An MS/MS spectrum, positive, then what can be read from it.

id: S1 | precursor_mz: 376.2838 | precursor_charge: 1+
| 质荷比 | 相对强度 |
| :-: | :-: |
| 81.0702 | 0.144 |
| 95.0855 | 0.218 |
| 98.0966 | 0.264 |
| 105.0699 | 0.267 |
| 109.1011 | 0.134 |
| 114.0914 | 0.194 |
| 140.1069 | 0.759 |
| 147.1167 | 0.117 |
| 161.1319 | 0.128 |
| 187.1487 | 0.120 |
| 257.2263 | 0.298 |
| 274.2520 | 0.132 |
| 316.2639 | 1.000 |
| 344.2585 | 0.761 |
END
Likely formula C23H37NO3 ([M+H]+, ion C23H38NO3+). Estimated probability 0.96. tR 319 s.
Possible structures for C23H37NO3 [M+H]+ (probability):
  COC(=O)C1(C)CCCC2(C)C3CCC(C)(C(C)NC(C)=O)C=C3CCC12, p=0.06
  C=C1CCC2C(C)(C(=O)OC)CCCC2(C)C1CCC(C)=CCNC(C)=O (in silico), p=0.05
  not listed, p=0.89
Fragment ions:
  344.2585 C22H34NO2+ loss of CH4O
  316.2639 C21H34NO+ loss of C2H4O2
  274.2520 C19H32N+
  257.2263 C19H29+
  187.1487 C14H19+
  161.1319 C12H17+
  147.1167 C11H15+
  140.1069 C8H14NO+
  114.0914 C6H12NO+
  109.1011 C8H13+
  105.0699 C8H9+
  98.0966 C6H12N+
  95.0855 C7H11+
  81.0702 C6H9+

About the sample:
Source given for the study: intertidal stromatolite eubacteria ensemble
Acquired on: Q Exactive
Preparation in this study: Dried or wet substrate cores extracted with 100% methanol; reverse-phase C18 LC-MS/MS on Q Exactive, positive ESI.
Material: stromatolite substrate core
Core depth: top
Time: day 2
Method: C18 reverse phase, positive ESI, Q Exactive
Setting: Middle of pool
Extract: methanol (100%)
Project: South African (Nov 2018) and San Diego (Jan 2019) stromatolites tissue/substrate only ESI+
